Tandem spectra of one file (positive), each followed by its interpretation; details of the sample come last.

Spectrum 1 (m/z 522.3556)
strong (>30%): 86.0964 [C5H12N+] 124.9997 [C2H6O4P+]
medium (5-30%): 60.0810 [C3H10N+] 71.0728 87.1003 98.9839 [H4O4P+] 104.1061 [C5H14NO+] 184.0736 [C5H15NO4P+] 185.0751
Which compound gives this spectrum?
[M]+ of C26H53NO7P. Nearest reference: LPC 18:1; the fit is partial. Retention time: 2.6 min.

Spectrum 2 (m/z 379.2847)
strong (>30%): 55.0548 [C4H7+] 67.0546 [C5H7+] 69.0704 [C5H9+] 79.0538 [C6H7+] 81.0691 [C6H9+] 91.0537 [C7H7+] 95.0847 [C7H11+] 105.0691 [C8H9+] 135.0795 149.0580 165.0908 [C10H13O2+]
medium (5-30%): 57.0702 [C4H9+] 59.0501 [C3H7O+] 69.0324 77.0386 78.0463 83.0495 [C5H7O+] 83.0841 85.0292 85.0647 [C5H9O+] 93.0702 [C7H9+] 106.0733 107.0860 [C8H11+] 109.0628 111.0818 117.0684 118.0773 119.0845 [C9H11+] 121.0608 128.0597 129.0693 137.0959 [C9H13O+] 143.0861 150.0664 153.1224 166.0952
Annotation?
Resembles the [M+H]+ spectrum of 10-Gingerol (CCCCCCCCCC(O)CC(=O)CCc1ccc(O)c(OC)c1, m/z 351.2530); the precursor differs by +C2H4. 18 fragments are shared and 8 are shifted. Formula C23H38O4, [M+H]+. The scaffold is a hypothesis. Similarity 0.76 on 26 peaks. Retention time: 5.5 min.

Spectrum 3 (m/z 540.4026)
strong (>30%): 86.0958 [C5H12N+] 104.1065 [C5H14NO+]
medium (5-30%): 60.0803 [C3H10N+] 105.1108 124.9994 [C2H6O4P+] 184.0724 [C5H15NO4P+]
weak (<5%): 166.0614
What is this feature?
The ion is C27H59NO7P+. (p = 1.00). Retention time: 4.1 min.

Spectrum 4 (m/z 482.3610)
strong (>30%): 104.1069 [C5H14NO+] 482.3597 [precursor]
medium (5-30%): 105.1102 184.0732 [C5H15NO4P+]
weak (<5%): 86.0964 [C5H12N+]
Identity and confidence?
Lipid LPC O-16:0 (C24H52NO6P, [M+H]+), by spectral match. Retention time: 3.0 min.

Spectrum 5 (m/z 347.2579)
strong (>30%): 55.0541 [C4H7+] 67.0544 [C5H7+] 79.0535 [C6H7+] 135.0806 [C9H11O+]
medium (5-30%): 51.0234 [C4H3+] 55.0170 [C3H3O+] 65.0385 [C5H5+] 67.0182 [C4H3O+] 68.0200 77.0379 [C6H5+] 80.0573 81.0707 [C6H9+] 82.0708 91.0413 91.0540 [C7H7+] 92.0486 92.0587 95.0869 103.0408 103.0529 105.0689 [C8H9+] 107.0845 [C8H11+] 108.0883 121.0659 123.0804 [C8H11O+] 128.0609 130.0622 130.0783 [C10H10+•] 133.0639 [C9H9O+] 149.0568 149.0946 229.1226
weak (<5%): 203.0876
Best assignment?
The ion is C22H35O3+. (p = 0.99). Retention time: 5.5 min.
Structure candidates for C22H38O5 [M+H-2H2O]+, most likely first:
- misoprostol, CCCCC(C)(O)CC=CC1C(O)CC(=O)C1CCCCCCC(=O)OC: 23%
- other: 77%

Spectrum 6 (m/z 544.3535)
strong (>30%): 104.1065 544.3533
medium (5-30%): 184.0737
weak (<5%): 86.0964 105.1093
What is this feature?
Not annotated. Retention time: 4.8 min.

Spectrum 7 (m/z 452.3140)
strong (>30%): 55.0549 [C4H7+] 57.0700 [C4H9+] 58.0650 [C3H8N+] 84.0805 [C5H10N+] 280.2996 [C19H38N+]
medium (5-30%): 56.0502 [C3H6N+] 67.0551 [C5H7+] 69.0562 69.0698 [C5H9+] 70.0646 [C4H8N+] 71.0859 [C5H11+] 81.0692 [C6H9+] 83.0856 [C6H11+] 95.0853 [C7H11+] 98.0973 [C6H12N+] 109.1021 112.1101 155.0085 281.3024 298.3085 299.3142 300.3148
weak (<5%): 70.0737 124.0159 [C2H7NO3P+] 282.3056
Which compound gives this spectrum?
[M+H]+ of LPE O-17:1, C22H46NO6P. (p = 0.91). Retention time: 3.3 min.

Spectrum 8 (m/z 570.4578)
strong (>30%): 89.0599 [C4H9O2+] 133.0855 [C6H13O3+] 371.2272 [C16H35O9+]
medium (5-30%): 134.0886 159.1186 168.0762 175.0961 [C8H15O4+] 177.1114 [C8H17O4+] 178.1139 179.1131 221.1382 [C10H21O5+] 239.1485 [C10H23O6+] 265.1623 283.1750 [C12H27O7+] 372.2328 373.2331
weak (<5%): 149.0971 327.2036 334.2480 466.2950 553.4288 [C29H61O9+]
What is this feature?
C29H64NO9+; most likely C29H60O9 as [M+NH4]+. No structure assigned. (p = 0.92). Retention time: 5.3 min.
Structure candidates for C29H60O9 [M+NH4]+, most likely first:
- CCCCCCCCCCCC(C)OCCOCCOCCOCCOCCOCCOCCOCCO: 26%
- CCCCCCCCCCCCCOCCOCCOCCOCCOCCOCCOCCOCCO: 14%
- CCCCCCCCCCC(CC)OCCOCCOCCOCCOCCOCCOCCOCCO (in silico): 4%
- CCCCCCC(CCCCCC)OCCOCCOCCOCCOCCOCCOCCOCCO (in silico): 3%
- other: 53%

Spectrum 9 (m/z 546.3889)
strong (>30%): 86.0967 [C5H12N+] 104.1063 [C5H14NO+]
medium (5-30%): 55.0552 [C4H7+] 57.0700 [C4H9+] 58.0725 60.0812 [C3H10N+] 69.0701 [C5H9+] 70.0641 [C4H8N+] 71.0730 83.0723 83.0825 89.0589 98.0955 [C6H12N+] 105.1103 116.1089 146.9801 164.0704 [C9H10NO2+] 166.0600 185.1308 237.0670 391.3354
weak (<5%): 57.0336 [C3H5O+] 84.0799 [C5H10N+] 91.0530 143.0838 157.1024 175.9338 319.1927 336.3489
Identity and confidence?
C27H58NNaO6P+; most likely C27H58NO6P as [M+Na]+. No structure assigned. (p = 0.93). Retention time: 5.1 min.

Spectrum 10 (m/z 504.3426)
strong (>30%): 86.0963 [C5H12N+] 104.1068 [C5H14NO+]
medium (5-30%): 60.0811 [C3H10N+] 87.0994 105.1103 146.9815 [C2H5NaO4P+] 445.2682 [C21H43NaO6P+] 446.2716
Which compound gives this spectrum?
The ion is C24H52NNaO6P+. (p = 0.92). Retention time: 2.9 min.

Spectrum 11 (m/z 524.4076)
strong (>30%): 60.0806 [C3H10N+] 86.0962 [C5H12N+] 104.1064 [C5H14NO+]
medium (5-30%): 55.0547 [C4H7+] 56.0499 [C3H6N+] 57.0699 [C4H9+] 58.0662 71.0728 72.0876 85.1002 [C6H13+] 87.0992 98.9838 [H4O4P+] 124.9988 [C2H6O4P+]
weak (<5%): 70.0268 72.0752 88.0396 [C3H6NO2+] 91.0547 [C7H7+] 105.1105 207.9249
What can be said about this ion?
The ion is C27H59NO6P+. (p = 1.00). Retention time: 5.6 min.

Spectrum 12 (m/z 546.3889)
strong (>30%): 104.1063 [C5H14NO+] 487.3150 [C24H49NaO6P+] 488.3170 546.3881 [precursor]
medium (5-30%): 86.0963 [C5H12N+] 116.1068 [C6H14NO+] 184.0733
weak (<5%): 106.0500 [C3H8NO3+]
What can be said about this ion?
C27H58NNaO6P+; most likely C27H58NO6P as [M+Na]+. No structure assigned. Class: Glycerophospholipids. (p = 0.97). Retention time: 5.1 min.
Structure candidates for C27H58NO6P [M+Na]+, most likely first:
- Edelfosine, CCCCCCCCCCCCCCCCCCOCC(COP(=O)([O-])OCC[N+](C)(C)C)OC: 46%
- other: 54%

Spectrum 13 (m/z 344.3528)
strong (>30%): 56.0491 [C3H6N+] 57.0705 [C4H9+] 74.0601 [C3H8NO+]
medium (5-30%): 55.0538 [C4H7+] 57.0331 [C3H5O+] 71.0884 75.0642 77.0384 79.0533 [C6H7+] 81.0453 85.0649 [C5H9O+] 105.0711 123.9527 128.0612 141.0704 144.0792 202.8501
weak (<5%): 88.0744
Best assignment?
C21H46NO2+; most likely C21H45NO2 as [M+H]+. No structure assigned. (p = 0.92). Retention time: 4.5 min.

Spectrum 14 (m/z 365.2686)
strong (>30%): 67.0544 [C5H7+] 69.0699 [C5H9+] 77.0378 [C6H5+] 79.0539 [C6H7+] 81.0712 91.0540 [C7H7+] 95.0494 [C6H7O+] 105.0681 107.0863 [C8H11+] 129.0701 [C10H9+] 137.0587 [C8H9O2+]
medium (5-30%): 55.0180 [C3H3O+] 55.0539 [C4H7+] 57.0708 [C4H9+] 58.0658 69.0324 78.0406 80.0480 83.0480 93.0699 [C7H9+] 95.0848 [C7H11+] 96.0888 100.0761 105.0002 108.0522 109.0594 118.0646 121.0638 [C8H9O+] 123.0428 123.0806 [C8H11O+] 126.0607 131.0851 [C10H11+] 135.0422 145.1007 [C11H13+] 151.0730 198.1033 [C14H14O+•]
Identity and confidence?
The ion is C22H37O4+. (p = 1.00). Retention time: 5.3 min.

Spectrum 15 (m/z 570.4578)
strong (>30%): 89.0595 [C4H9O2+]
medium (5-30%): 57.0697 [C4H9+] 71.0864 [C5H11+] 87.0429
weak (<5%): 133.0849 [C6H13O3+]
Identity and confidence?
C29H64NO9+; most likely C29H60O9 as [M+NH4]+. No structure assigned. Class: Organooxygen compounds. (p = 0.92). Retention time: 5.2 min.
Structure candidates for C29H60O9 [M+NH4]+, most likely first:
- CCCCCCCCCCCCCOCCOCCOCCOCCOCCOCCOCCOCCO: 54%
- CC(C)CCCCCCCCCCOCCOCCOCCOCCOCCOCCOCCOCCO: 5%
- CCCCCCCCCCCC(C)OCCOCCOCCOCCOCCOCCOCCOCCO: 4%
- other: 37%

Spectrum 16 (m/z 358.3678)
strong (>30%): 55.0544 [C4H7+] 57.0707 [C4H9+] 70.0653 [C4H8N+]
medium (5-30%): 56.0479 81.0332 88.0750 [C4H10NO+] 102.0902 103.0526 106.0030 107.0717 119.0840 131.0468 165.0668 167.0822 176.0667 197.0912 238.0700 238.1213 298.1573
weak (<5%): 66.9843 128.0605
Identity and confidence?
The ion is C22H48NO2+. (p = 0.97). Retention time: 3.8 min.
Structure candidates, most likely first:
- Stearyldiethanolamine, CCCCCCCCCCCCCCCCCCN(CCO)CCO as [M+H]+: 14%
- Butyl stearate, CCCCCCCCCCCCCCCCCC(=O)OCCCC as [M+NH4]+: 4%
- other: 82%

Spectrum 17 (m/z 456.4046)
strong (>30%): 85.0287 [C4H5O2+] 456.4041 [precursor]
medium (5-30%): 57.0694 [C4H9+] 60.0804 [C3H10N+] 70.0642 [C4H8N+] 90.0635 133.0840 397.3287 [C24H45O4+] 398.3382
weak (<5%): 83.0850 [C6H11+] 86.0322 87.0335 163.1109 [C11H15O+] 196.0728 392.2946
What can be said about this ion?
acylcarnitine; CAR 20:0; C27H53NO4; [M+H]+. The spectrum gives chain length, not branching or attachment site. Retention time: 5.6 min.

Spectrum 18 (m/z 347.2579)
strong (>30%): 135.0795 [C9H11O+]
medium (5-30%): 55.0546 [C4H7+] 56.0494 57.0700 [C4H9+] 67.0528 69.0707 [C5H9+] 79.0528 81.0701 [C6H9+] 89.0604 91.0524 95.0841 102.0443 106.0717 107.0843 119.0847 [C9H11+] 121.0655 [C8H9O+] 121.1021 133.1006 [C10H13+] 136.0841 149.0940 150.0978
weak (<5%): 71.0857 [C5H11+] 85.1024 123.1033 177.1253 239.1428
Identity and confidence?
The ion is C22H35O3+. (p = 0.98). Retention time: 5.5 min.
Structure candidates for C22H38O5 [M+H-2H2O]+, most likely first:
- misoprostol, CCCCC(C)(O)CC=CC1C(O)CC(=O)C1CCCCCCC(=O)OC: 25%
- 16,16-dimethyl Prostaglandin E1, CCCCC(C)(C)C(O)C=CC1C(O)CC(=O)C1CCCCCCC(=O)O: 6%
- other: 69%

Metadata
Source: Tunicata
MS platform: 6545 Q-TOF LC/MS
Preparation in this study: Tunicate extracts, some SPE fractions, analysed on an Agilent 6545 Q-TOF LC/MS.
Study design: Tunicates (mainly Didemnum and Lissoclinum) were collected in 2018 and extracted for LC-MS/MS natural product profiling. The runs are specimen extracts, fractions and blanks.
Material: tunicate
Method: Agilent 6545 Q-TOF LC/MS
Data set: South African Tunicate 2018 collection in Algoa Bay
